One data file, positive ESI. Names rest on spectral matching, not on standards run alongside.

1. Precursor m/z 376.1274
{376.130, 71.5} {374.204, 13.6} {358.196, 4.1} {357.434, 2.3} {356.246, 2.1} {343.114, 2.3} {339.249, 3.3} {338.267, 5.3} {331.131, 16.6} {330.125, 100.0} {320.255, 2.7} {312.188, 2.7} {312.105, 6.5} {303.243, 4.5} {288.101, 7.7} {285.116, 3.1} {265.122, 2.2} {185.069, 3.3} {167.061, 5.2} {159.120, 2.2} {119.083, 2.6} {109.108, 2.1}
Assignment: Likely formula C21H17N3O4 ([M+H]+, ion C21H18N3O4+). (p = 0.92). Observed at 957 s.
Peaks: 376.130 C21H18N3O4+ precursor | 330.125 C20H16N3O2+ (CH2O2 lost) | 288.101 C19H14NO2+ (C2H4N2O2 lost) | 167.061 C11H7N2+
Structure candidates for C21H17N3O4 [M+H]+, most likely first: O=C(NC(Cc1ccc(O)cc1)C(=O)O)c1cc2c(cn1)[nH]c1ccccc12 17% | O=C(NC(Cc1ccc(O)cc1)C(=O)O)c1nccc2c1[nH]c1ccccc12 (in silico) 10% | not listed 73%

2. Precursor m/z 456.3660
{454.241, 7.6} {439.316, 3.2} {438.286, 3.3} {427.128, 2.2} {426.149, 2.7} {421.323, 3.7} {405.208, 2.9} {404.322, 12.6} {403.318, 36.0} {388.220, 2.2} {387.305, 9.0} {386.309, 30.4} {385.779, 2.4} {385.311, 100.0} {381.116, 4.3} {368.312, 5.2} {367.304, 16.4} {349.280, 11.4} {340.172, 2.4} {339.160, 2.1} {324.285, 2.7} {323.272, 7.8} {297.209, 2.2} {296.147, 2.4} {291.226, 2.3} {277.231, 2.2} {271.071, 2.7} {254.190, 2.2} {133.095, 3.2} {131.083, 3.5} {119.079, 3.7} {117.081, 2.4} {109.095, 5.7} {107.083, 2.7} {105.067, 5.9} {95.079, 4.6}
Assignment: Likely formula C26H46O5 ([M+NH4]+, ion C26H50NO5+). Class: Steroids and steroid derivatives. (p = 0.94). Observed at 958 s.
Peaks: 403.318 C26H43O3+ (2 H2O + NH3 lost) | 387.305 C22H43O5+ (C4H7N lost) | 385.311 C26H41O2+ (H9NO3 lost) | 368.312 C22H42NO3+ (C4H8O2 lost) | 323.272 C24H35+ | 105.067 C8H9+
Structure candidates for C26H46O5 [M+NH4]+, most likely first: CC(O)C(O)CCC(C)C1CCC2C3C(O)CC4CC(O)CCC4(C)C3CC(O)C12C 10% | CC(CCC(O)CCO)C1CCC2C3C(O)CC4CC(O)CCC4(C)C3CC(O)C12C 6% | not listed 84%

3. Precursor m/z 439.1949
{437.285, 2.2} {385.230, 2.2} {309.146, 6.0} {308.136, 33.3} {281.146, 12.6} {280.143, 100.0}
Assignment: Likely formula C23H26N4O5 ([M+H]+, ion C23H27N4O5+). Class: Carboxylic acids and derivatives. (p = 0.93). Observed at 979 s.
Peaks: 308.136 C18H18N3O2+ | 280.143 C17H18N3O+

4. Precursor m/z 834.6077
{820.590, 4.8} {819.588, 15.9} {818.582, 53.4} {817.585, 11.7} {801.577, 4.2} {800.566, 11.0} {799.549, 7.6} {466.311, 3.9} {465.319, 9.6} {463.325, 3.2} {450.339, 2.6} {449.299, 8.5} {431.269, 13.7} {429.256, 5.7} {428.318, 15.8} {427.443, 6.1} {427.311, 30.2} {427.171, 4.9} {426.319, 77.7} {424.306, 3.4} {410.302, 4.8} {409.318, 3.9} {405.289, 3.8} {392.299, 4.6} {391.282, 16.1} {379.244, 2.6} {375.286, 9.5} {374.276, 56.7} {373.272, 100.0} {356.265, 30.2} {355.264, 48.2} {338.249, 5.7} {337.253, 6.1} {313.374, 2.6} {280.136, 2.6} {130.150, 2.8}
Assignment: Ion formula C48H84NO10+; adduct and structure open. Class: Steroids and steroid derivatives. (p = 0.97). Observed at 981 s.
Peaks: 818.582 C47H80NO10+ (CH4 lost) | 817.585 C48H81O10+ (NH3 lost) | 800.566 C47H78NO9+ (CH6O lost) | 465.319 C27H45O6+ | 449.299 C30H41O3+ | 431.269 C33H35+ | 429.256 C33H33+ | 428.318 C27H42NO3+ | 426.319 C24H44NO5+ | 410.302 C27H40NO2+ | 392.299 C20H42NO6+ | 391.282 C24H39O4+ | 375.286 C24H39O3+ | 373.272 C24H37O3+ | 355.264 C24H35O2+

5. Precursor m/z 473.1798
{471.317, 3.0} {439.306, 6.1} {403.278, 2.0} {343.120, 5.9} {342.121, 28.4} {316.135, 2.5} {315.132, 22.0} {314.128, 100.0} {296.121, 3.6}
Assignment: Likely formula C26H24N4O5 ([M+H]+, ion C26H25N4O5+). Class: Carboxylic acids and derivatives. (p = 0.96). Observed at 984 s.
Peaks: 342.121 C21H16N3O2+ | 314.128 C20H16N3O+

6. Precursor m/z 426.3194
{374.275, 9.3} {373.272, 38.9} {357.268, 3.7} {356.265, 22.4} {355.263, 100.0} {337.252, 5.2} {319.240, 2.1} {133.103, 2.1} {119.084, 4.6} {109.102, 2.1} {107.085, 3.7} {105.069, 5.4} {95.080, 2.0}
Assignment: C24H40O5, [M+NH4]+: cholic acid or an isomer (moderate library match). CC(CCC(=O)O)C1CCC2C3C(O)CC4CC(O)CCC4(C)C3CC(O)C12C. Observed at 987 s.
Peaks: 373.272 C24H37O3+ (2 H2O + NH3 lost) | 355.263 C24H35O2+ (H9NO3 lost) | 337.252 C24H33O+ (H11NO4 lost) | 119.084 C9H11+ | 107.085 C8H11+ | 105.069 C8H9+

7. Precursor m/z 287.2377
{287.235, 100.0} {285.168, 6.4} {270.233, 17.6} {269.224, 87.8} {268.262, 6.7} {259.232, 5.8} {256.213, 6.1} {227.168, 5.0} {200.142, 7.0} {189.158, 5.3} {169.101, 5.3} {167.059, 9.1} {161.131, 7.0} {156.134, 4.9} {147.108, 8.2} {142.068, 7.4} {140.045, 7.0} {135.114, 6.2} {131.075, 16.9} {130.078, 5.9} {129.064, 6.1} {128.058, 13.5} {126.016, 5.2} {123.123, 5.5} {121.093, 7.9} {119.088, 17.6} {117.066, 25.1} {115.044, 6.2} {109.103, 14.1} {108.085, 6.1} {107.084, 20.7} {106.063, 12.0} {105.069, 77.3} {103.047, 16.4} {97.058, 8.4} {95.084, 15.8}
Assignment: Ion formula C20H31O+; adduct and structure open. (p = 0.98). Observed at 996 s.
Peaks: 287.235 C20H31O+ precursor | 269.224 C20H29+ (H2O lost) | 161.131 C12H17+ | 107.084 C8H11+ | 105.069 C8H9+ | 95.084 C7H11+
Structure candidates, most likely first: Drostanolone, CC1CC2(C)C(CCC3C4CCC(O)C4(C)CCC32)CC1=O as [M+H-H2O]+ 9% | mestanolone, CC12CCC(=O)CC1CCC1C2CCC2(C)C1CCC2(C)O as [M+H-H2O]+ 4% | CC12CCC(=O)CC1CCC1C2CCC2(C)C=CCC12C as [M+H]+ 3% | not listed 84%

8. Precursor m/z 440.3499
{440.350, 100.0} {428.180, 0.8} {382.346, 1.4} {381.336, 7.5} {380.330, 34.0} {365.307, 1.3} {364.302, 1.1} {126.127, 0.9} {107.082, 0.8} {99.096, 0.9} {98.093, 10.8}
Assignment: Likely formula C29H45NO2 ([M+H]+, ion C29H46NO2+). (p = 0.98). Observed at 999 s.
Peaks: 440.350 C29H46NO2+ precursor | 382.346 C27H44N+ (C2H2O2 lost) | 380.330 C27H42N+ (C2H4O2 lost)
Structure candidates for C29H45NO2 [M+H]+, most likely first: CC(=O)OC1CCC2(C)C(=CCC3C2CCC2(C)C3CC3C2C(C)C2CCC(C)CN23)C1 10% | CC(=O)OC1CC2C3CC=C4CC=CCC4(C)C3CCC2(C)C1C(C)C1CCC(C)CN1 (in silico) 3% | not listed 87%

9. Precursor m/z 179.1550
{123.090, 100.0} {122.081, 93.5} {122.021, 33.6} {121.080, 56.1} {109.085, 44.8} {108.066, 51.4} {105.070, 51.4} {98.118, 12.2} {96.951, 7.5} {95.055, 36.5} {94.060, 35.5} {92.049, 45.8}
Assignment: Likely formula C11H18N2 ([M+H]+, ion C11H19N2+). (p = 0.97). Observed at 1105 s.
Peaks: 123.090 C7H11N2+ (C4H8 lost) | 105.070 C8H9+ (C3H10N2 lost) | 92.049 C6H6N+ (C5H13N lost)
Structure candidates for C11H18N2 [M+H]+, most likely first: Cc1cnc(C)c(CCC(C)C)n1 13% | 2,5-Dimethyl-3-(2-methylbutyl)pyrazine, CCC(C)Cc1nc(C)cnc1C 7% | CC(C)Cc1cnc(C(C)C)cn1 5% | not listed 75%

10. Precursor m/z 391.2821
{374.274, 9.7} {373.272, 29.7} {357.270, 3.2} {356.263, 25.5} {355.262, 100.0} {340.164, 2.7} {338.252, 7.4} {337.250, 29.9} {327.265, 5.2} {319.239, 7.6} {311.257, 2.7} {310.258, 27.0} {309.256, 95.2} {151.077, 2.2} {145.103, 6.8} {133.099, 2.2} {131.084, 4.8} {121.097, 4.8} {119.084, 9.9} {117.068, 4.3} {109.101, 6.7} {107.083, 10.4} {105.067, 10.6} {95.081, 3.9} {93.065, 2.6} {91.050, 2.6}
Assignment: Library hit: 12-Ketolithocholic acid; C24H38O4; [M+H]+; CC12C(=O)CC3C(CCC4CC(O)CCC43C)C1CCC2C(C)CCC(=O)O. Observed at 1118 s.
Peaks: 373.272 C24H37O3+ (H2O lost) | 355.262 C24H35O2+ (2 H2O lost) | 337.250 C24H33O+ (3 H2O lost) | 327.265 C23H35O+ (CH2O2 + H2O lost) | 319.239 C24H31+ (H8O4 lost) | 309.256 C23H33+ (CH6O4 lost)

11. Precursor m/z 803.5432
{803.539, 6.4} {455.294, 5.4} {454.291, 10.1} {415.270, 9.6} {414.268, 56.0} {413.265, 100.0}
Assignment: Ion formula C48H76NaO8+; adduct and structure open. Class: Steroids and steroid derivatives. (p = 0.97). Observed at 1118 s.

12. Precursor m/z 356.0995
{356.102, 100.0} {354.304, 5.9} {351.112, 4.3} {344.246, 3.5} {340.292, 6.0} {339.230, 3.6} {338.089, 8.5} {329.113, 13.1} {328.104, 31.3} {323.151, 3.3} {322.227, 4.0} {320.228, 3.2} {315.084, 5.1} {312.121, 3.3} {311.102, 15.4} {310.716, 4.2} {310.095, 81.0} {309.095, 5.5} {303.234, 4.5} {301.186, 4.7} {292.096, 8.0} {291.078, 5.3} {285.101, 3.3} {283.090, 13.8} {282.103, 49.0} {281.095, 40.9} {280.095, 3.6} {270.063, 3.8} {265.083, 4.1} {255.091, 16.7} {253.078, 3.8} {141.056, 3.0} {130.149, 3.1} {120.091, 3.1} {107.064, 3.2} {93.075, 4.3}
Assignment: Likely formula C21H13N3O3 ([M+H]+, ion C21H14N3O3+). (p = 0.92). Observed at 1143 s.
Peaks: 356.102 C21H14N3O3+ precursor | 338.089 C21H12N3O2+ (H2O lost) | 328.104 C20H14N3O2+ (CO lost) | 310.095 C20H12N3O+ (CH2O2 lost) | 285.101 C19H13N2O+ (C2HNO2 lost) | 282.103 C19H12N3+ (C2H2O3 lost) | 255.091 C18H11N2+
Structure candidates for C21H13N3O3 [M+H]+, most likely first: O=C(O)c1cc2c([nH]c3ccccc32)c(=O)c(-c2c[nH]c3ccccc23)n1 33% | Pityriacitrin B, O=C(O)c1cc2c([nH]c3ccccc32)c(C(=O)c2c[nH]c3ccccc23)n1 4% | not listed 63%

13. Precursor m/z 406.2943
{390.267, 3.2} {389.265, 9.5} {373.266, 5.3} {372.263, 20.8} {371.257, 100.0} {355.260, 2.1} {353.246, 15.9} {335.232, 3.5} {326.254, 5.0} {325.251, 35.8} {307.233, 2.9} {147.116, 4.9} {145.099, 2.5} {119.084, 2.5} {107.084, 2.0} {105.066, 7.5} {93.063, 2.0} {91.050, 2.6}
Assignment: Likely formula C24H36O4 ([M+NH4]+, ion C24H40NO4+). Class: Steroids and steroid derivatives. (p = 0.95). Observed at 1148 s.
Peaks: 389.265 C24H37O4+ (NH3 lost) | 371.257 C24H35O3+ (H2O + NH3 lost) | 353.246 C24H33O2+ (2 H2O + NH3 lost) | 325.251 C23H33O+ (CH7NO3 lost) | 147.116 C11H15+
Structure candidates for C24H36O4 [M+NH4]+, most likely first: 3,12-Diketocholanic acid, CC(CCC(=O)O)C1CCC2C3CCC4CC(=O)CCC4(C)C3CC(=O)C12C 45% | 3,7-Diketocholanic acid, CC(CCC(=O)O)C1CCC2C3C(=O)CC4CC(=O)CCC4(C)C3CCC12C 7% | not listed 48%

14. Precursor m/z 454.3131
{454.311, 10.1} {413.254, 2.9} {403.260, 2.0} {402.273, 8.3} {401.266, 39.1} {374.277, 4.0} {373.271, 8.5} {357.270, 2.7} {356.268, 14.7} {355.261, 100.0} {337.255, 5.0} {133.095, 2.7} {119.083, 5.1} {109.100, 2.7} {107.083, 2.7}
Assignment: Likely formula C25H40O6 ([M+NH4]+, ion C25H44NO6+). Class: Steroids and steroid derivatives. (p = 0.97). Observed at 1169 s.
Peaks: 454.311 C25H44NO6+ precursor | 401.266 C25H37O4+ (2 H2O + NH3 lost) | 373.271 C24H37O3+ (CH7NO3 lost) | 355.261 C24H35O2+ (CH9NO4 lost)
Structure candidates for C25H40O6 [M+NH4]+, most likely first: CC(CCC(=O)O)C1CCC2C3C(O)CC4CC(OC=O)CCC4(C)C3CC(O)C12C (in silico) 8% | CC(CC(C(=O)O)C(=O)O)C1CCC2C3CCC4CC(O)CCC4(C)C3CC(O)C12C 6% | not listed 86%

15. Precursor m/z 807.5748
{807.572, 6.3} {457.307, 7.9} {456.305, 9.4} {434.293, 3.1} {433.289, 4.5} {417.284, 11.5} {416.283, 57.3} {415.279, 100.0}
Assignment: Ion formula C48H80NaO8+; adduct and structure open. (p = 0.97). Observed at 1221 s.

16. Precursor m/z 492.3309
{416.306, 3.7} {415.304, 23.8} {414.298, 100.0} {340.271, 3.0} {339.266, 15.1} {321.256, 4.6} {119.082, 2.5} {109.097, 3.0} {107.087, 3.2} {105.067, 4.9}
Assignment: Likely formula C28H45NO6 ([M+H]+, ion C28H46NO6+). Class: Steroids and steroid derivatives. (p = 0.99). Observed at 1247 s.
Peaks: 414.298 C26H40NO3+ (C2H6O3 lost) | 339.266 C24H35O+
Structure candidates for C28H45NO6 [M+H]+, most likely first: CC(=O)OC1CCC2(C)C(CCC3C2CC(O)C2(C)C(C(C)CCC(=O)NCC(=O)O)CCC32)C1 (in silico) 9% | CC(=O)OC1CCC2(C)C(C1)CC(O)C1C2CCC2(C)C(C(C)CCC(=O)NCC(=O)O)CCC12 (in silico) 3% | not listed 88%

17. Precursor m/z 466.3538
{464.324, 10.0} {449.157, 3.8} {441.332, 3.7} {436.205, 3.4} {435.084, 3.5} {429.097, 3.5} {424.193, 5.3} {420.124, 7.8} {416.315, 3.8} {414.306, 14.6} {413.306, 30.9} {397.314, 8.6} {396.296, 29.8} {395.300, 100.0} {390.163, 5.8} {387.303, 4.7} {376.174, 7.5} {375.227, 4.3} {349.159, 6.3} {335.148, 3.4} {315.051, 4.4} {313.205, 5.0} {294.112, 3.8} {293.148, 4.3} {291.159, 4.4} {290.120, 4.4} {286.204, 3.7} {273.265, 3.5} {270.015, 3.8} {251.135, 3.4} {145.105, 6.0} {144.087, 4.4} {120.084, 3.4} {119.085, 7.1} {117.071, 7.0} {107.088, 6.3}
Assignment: Ion formula C27H48NO5+; adduct and structure open. Class: Steroids and steroid derivatives. (p = 0.91). Observed at 1251 s.
Peaks: 413.306 C27H41O3+ (2 H2O + NH3 lost) | 119.085 C9H11+ | 117.071 C9H9+

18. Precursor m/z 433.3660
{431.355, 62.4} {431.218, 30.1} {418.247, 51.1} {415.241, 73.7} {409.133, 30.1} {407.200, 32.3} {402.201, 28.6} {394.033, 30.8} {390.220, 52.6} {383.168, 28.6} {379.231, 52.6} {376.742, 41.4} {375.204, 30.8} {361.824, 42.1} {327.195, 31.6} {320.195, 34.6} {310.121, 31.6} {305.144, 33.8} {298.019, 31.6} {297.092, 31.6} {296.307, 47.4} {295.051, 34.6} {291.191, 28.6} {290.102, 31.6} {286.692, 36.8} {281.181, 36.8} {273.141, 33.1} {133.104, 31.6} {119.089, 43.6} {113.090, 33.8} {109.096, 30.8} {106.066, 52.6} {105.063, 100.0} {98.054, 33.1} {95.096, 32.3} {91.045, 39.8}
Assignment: Not annotated. Observed at 1277 s.

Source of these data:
Organism: Bacteria (unidentified marine isolate)
Mass spectrometer: micrOTOF-Q II
Sample: medium: A1 liquid medium; insecticidal activity class: C; extract: ethyl acetate; material: bacterial culture extract; method: C18 reverse phase, ESI positive, micrOTOF-Q II
Title: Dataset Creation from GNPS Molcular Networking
